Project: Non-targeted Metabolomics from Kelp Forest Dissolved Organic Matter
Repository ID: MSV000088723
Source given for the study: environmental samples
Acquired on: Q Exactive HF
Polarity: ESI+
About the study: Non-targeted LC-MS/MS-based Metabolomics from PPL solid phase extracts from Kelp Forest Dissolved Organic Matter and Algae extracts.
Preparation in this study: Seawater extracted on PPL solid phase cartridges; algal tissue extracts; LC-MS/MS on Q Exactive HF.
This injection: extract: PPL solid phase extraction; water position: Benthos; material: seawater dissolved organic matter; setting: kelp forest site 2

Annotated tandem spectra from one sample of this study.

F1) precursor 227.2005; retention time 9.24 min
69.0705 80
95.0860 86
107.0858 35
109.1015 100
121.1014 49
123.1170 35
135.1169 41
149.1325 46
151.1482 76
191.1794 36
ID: Ion formula C14H27O2+; adduct and structure open. Confidence 1.00.

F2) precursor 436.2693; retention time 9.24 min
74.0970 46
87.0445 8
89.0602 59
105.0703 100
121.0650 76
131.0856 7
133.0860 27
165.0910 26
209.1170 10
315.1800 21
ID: Ion formula C24H38NO6+; adduct and structure open. Confidence 0.99.

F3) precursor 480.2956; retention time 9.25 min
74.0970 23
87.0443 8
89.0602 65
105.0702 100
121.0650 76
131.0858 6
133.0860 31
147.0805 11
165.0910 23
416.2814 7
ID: Ion formula C26H42NO7+; adduct and structure open. Confidence 0.93.

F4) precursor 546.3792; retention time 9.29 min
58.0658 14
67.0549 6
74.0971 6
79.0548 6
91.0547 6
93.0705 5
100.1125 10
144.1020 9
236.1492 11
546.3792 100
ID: Main product ions: 236.1492 C10H22NO5+, 100.1125 C6H14N+, 58.0658 C3H8N+. Level 3: LDGTS 22:6 | C32H51NO6 | [M+H]+. The chain is known only by its carbons and double bonds.

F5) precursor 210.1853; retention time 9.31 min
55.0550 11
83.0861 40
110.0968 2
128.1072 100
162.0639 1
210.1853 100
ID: Fragment formulas: 128.1072 C7H14NO+, 83.0861 C6H11+, 55.0550 C4H7+. Ion formula C13H24NO+; adduct and structure open. Confidence 1.00.
Candidates for C13H23NO [M+H]+, with the chance of each: N,N-dicyclohexylformamide, O=CN(C1CCCCC1)C1CCCCC1 (0.22) | N-cyclohexylcyclohexanecarboxamide, O=C(NC1CCCCC1)C1CCCCC1 (0.05) | not listed (0.73)

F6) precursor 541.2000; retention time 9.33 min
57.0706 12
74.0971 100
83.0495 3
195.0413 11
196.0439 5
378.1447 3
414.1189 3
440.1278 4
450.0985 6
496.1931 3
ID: No confident match or formula.

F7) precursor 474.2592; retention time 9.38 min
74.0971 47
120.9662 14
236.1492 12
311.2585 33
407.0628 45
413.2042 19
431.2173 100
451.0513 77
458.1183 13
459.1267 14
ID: Main product ions: 431.2173 C19H37NaO7P+, 311.2585 C19H35O3+, 74.0971 C4H12N+. C21H42NNaO7P+; most likely C21H42NO7P as [M+Na]+. No structure assigned. Likely class: Glycerophospholipids. Confidence 0.98.

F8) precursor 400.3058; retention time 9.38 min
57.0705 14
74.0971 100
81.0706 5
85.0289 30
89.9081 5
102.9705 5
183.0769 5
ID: Ion formula C22H42NO5+; adduct and structure open. Confidence 0.97.

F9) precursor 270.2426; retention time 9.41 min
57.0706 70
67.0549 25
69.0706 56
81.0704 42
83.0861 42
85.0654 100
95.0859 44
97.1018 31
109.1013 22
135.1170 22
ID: Fragments: 85.0654 C5H9O+, 69.0706 C5H9+, 57.0706 C4H9+. Ion formula C16H32NO2+; adduct and structure open. Confidence 0.99.

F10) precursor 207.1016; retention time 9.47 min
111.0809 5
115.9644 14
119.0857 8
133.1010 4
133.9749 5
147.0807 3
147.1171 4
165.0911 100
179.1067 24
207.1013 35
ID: Peaks explained: 179.1067 C11H15O2+, 165.0911 C10H13O2+. Level 3: related to the [M+H-H2O]+ ion of 3-(2-hydroxyphenyl)propanoate, O=C(O)CCc1ccccc1O, with +C3H6O (+58.0419 Da). That gives C12H15O3+. The link is tentative.

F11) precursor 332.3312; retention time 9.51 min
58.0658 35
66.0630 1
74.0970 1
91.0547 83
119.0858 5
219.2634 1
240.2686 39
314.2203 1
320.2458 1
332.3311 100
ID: Benzyl-dimethyl-tetradecylammonium, CCCCCCCCCCCCCC[N+](C)(C)Cc1ccccc1 or a close isomer (C23H42N, [M]+). Likely class: Benzene and substituted derivatives. Confidence 0.96.
Candidates for C23H42N [M]+, with the chance of each: Benzyl-dimethyl-tetradecylammonium, CCCCCCCCCCCCCC[N+](C)(C)Cc1ccccc1 (0.96) | not listed (0.04)

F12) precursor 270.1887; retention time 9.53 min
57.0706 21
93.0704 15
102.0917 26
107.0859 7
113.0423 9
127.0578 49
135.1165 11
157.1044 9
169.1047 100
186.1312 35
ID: Ion formula C15H28NOS+; adduct and structure open. Confidence 0.98.

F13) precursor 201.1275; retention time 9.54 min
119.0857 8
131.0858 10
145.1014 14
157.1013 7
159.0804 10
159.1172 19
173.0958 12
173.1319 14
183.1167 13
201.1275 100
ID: Ion formula C14H17O+; adduct and structure open. Confidence 1.00.

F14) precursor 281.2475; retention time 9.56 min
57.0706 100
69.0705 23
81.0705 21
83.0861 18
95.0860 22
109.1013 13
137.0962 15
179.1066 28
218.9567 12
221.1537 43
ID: Ion formula C18H33O2+; adduct and structure open. Likely class: Fatty Acyls. Confidence 1.00.

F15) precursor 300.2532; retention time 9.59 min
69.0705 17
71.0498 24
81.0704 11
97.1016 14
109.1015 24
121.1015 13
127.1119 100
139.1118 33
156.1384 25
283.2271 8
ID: Fragments: 156.1384 C9H18NO+, 139.1118 C9H15O+, 127.1119 C8H15O+. Ion formula C17H34NO3+; adduct and structure open. Confidence 1.00.

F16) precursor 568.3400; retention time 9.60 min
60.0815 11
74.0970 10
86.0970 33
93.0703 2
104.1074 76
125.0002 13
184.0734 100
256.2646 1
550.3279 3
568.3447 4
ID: Peaks explained: 184.0734 C5H15NO4P+, 104.1074 C5H14NO+, 86.0970 C5H12N+. Fragments are those of a lysophosphatidylcholine. Mass fits LPC 22:6, C30H50NO7P, as [M+H]+. The chain is known only by its carbons and double bonds.

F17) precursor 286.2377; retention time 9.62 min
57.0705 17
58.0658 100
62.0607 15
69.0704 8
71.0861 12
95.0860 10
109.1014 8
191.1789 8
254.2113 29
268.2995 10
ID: Ion formula C16H32NO3+; adduct and structure open. Confidence 1.00.

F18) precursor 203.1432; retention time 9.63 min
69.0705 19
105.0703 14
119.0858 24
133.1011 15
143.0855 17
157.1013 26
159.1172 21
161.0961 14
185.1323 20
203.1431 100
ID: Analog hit: Dihydrojasmonic Acid | CCCCCC1C(=O)CCC1CC(=O)O | [M+H-2H2O]+ | delta +26.0157 | +C2H2. Ion formula C14H19O+. Likely change: C2H2 more (two carbons and a double bond). The link is tentative.

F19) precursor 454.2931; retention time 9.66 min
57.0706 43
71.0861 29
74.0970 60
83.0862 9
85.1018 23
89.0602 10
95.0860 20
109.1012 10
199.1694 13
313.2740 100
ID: Level 3: LPE 16:0 | C21H44NO7P | [M+H]+.

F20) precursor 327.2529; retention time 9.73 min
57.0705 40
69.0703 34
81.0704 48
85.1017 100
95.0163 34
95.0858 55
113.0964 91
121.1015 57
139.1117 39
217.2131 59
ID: Fragment formulas: 113.0964 C7H13O+, 85.1017 C6H13+. Ion formula C19H35O4+; adduct and structure open. Likely class: Fatty Acyls. Confidence 1.00.
